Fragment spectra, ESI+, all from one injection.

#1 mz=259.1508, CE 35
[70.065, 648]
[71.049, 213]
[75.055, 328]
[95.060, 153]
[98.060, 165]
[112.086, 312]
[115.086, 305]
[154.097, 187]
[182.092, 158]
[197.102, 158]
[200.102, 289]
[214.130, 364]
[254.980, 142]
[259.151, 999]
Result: C9H19N6O3+; most likely C9H18N6O3 as [M+H]+. No structure assigned. Estimated probability 0.95. Eluted at 586 s.
Structure candidates for C9H18N6O3 [M+H]+, most likely first: NC(=O)C(CCCN=C(N)N)NC(=O)CNC=O 0.16 | NC(=O)CNC(=O)C(CCCN=C(N)N)NC=O (in silico) 0.14 | NCC(=O)NC(CCCN=C(N)N)C(=O)NC=O (in silico) 0.03 | not listed 0.67
Fragment ions: 259.151 = C9H19N6O3+ precursor | 214.130 = C8H16N5O2+ (loss of CH3NO) | 200.102 = C8H14N3O3+ (loss of CH5N3) | 197.102 = C8H13N4O2+ (loss of CH6N2O) | 182.092 = C8H12N3O2+ (loss of CH7N3O) | 154.097 = C7H12N3O+ | 115.086 = C5H11N2O+ | 112.086 = C5H10N3+ | 98.060 = C5H8NO+ | 95.060 = C5H7N2+ | 75.055 = C2H7N2O+ | 71.049 = C4H7O+ | 70.065 = C4H8N+

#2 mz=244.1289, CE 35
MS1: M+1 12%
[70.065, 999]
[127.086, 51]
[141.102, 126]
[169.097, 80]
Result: Ion formula C10H18N3O4+; adduct and structure open. Estimated probability 1.00. Eluted at 587 s.
Fragment ions: 169.097 = C8H13N2O2+ (loss of C2H5NO2) | 141.102 = C7H13N2O+ | 127.086 = C6H11N2O+ | 70.065 = C4H8N+

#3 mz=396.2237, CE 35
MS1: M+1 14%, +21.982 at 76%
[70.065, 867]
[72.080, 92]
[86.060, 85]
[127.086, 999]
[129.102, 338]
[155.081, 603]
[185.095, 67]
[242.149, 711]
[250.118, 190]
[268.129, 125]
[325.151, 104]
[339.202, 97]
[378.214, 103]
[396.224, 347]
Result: C18H30N5O5+; most likely C18H29N5O5 as [M+H]+. No structure assigned. Class: Carboxylic acids and derivatives. Estimated probability 0.96. Eluted at 587 s.
Structure candidates for C18H29N5O5 [M+H]+, most likely first: NCC(=O)N1CCCC1C(=O)N1CC(O)CC1C(=O)NCC(=O)N1CCCC1 (in silico) 0.15 | not listed 0.85
Fragment ions: 396.224 = C18H30N5O5+ precursor | 339.202 = C16H27N4O4+ (loss of C2H3NO) | 268.129 = C12H18N3O4+ | 250.118 = C12H16N3O3+ | 242.149 = C11H20N3O3+ | 185.095 = C13H13O+ | 155.081 = C7H11N2O2+ | 129.102 = C6H13N2O+ | 127.086 = C6H11N2O+ | 86.060 = C4H8NO+ | 72.080 = C4H10N+ | 70.065 = C4H8N+

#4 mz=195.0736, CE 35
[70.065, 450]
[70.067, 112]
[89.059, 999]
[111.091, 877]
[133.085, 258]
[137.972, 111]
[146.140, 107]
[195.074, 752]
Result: Ion formula C7H12N2NaO3+; adduct and structure open. This ion alone may not settle the call. Estimated probability 0.98. Eluted at 589 s.
Fragment ions: 195.074 = C7H12N2NaO3+ precursor | 111.091 = C6H11N2+ (loss of CHNaO3) | 89.059 = C4H9O2+ | 70.065 = C4H8N+

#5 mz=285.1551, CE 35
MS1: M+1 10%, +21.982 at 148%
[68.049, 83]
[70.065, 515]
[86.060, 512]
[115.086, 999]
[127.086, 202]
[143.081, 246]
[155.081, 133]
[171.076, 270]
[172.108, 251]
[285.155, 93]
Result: C12H21N4O4+; most likely C12H20N4O4 as [M+H]+. No structure assigned. Estimated probability 1.00. Eluted at 589 s.
Structure candidates for C12H20N4O4 [M+H]+, most likely first: NC(=O)C1CCCN1C(=O)CNC(=O)C1CC(O)CN1 (in silico) 0.21 | not listed 0.79
Fragment ions: 285.155 = C12H21N4O4+ precursor | 172.108 = C7H14N3O2+ | 171.076 = C7H11N2O3+ | 155.081 = C7H11N2O2+ | 143.081 = C6H11N2O2+ | 127.086 = C6H11N2O+ | 115.086 = C5H11N2O+ | 86.060 = C4H8NO+ | 70.065 = C4H8N+ | 68.049 = C4H6N+

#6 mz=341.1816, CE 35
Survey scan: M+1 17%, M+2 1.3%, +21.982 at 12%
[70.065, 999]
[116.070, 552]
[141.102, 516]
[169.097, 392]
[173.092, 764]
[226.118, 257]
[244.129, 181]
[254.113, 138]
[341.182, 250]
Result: C15H25N4O5+; most likely C15H24N4O5 as [M+H]+. No structure assigned. Class: Polypeptides. Estimated probability 1.00. Eluted at 589 s.
Structure candidates for C15H24N4O5 [M+H]+, most likely first: CC(NC(=O)C1CCCN1)C(=O)NCC(=O)N1CCCC1C(=O)O (in silico) 0.23 | not listed 0.77
Fragment ions: 341.182 = C15H25N4O5+ precursor | 254.113 = C11H16N3O4+ (loss of C4H9NO) | 244.129 = C10H18N3O4+ (loss of C5H7NO) | 226.118 = C10H16N3O3+ | 173.092 = C7H13N2O3+ | 169.097 = C8H13N2O2+ | 141.102 = C7H13N2O+ | 116.070 = C5H10NO2+ | 70.065 = C4H8N+

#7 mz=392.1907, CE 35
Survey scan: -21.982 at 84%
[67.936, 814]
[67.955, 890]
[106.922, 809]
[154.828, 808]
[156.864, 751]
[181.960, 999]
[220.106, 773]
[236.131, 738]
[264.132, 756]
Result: Unknown. Eluted at 590 s.

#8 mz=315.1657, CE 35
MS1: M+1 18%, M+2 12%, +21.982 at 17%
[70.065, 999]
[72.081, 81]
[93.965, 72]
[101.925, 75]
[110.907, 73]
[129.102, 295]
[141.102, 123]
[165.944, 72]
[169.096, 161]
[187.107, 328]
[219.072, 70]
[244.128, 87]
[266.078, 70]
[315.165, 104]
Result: C13H23N4O5+; most likely C13H22N4O5 as [M+H]+. No structure assigned. Estimated probability 0.92. Eluted at 590 s.
Fragment ions: 315.165 = C13H23N4O5+ precursor | 244.128 = C10H18N3O4+ (loss of C3H5NO) | 219.072 = C6H11N4O5+ (loss of C7H12) | 187.107 = C8H15N2O3+ | 169.096 = C8H13N2O2+ | 141.102 = C7H13N2O+ | 129.102 = C6H13N2O+ | 72.081 = C4H10N+ | 70.065 = C4H8N+

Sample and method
Organism: Homo sapiens
MS platform: Obitrap ID-X Tribrid
Material: tibial bone
Decomposition stage: Skeletonised
Method: HILIC, positive ESI, metabolomics
Clinical group: deceased body donor
Time: 790 days post-mortem
Title: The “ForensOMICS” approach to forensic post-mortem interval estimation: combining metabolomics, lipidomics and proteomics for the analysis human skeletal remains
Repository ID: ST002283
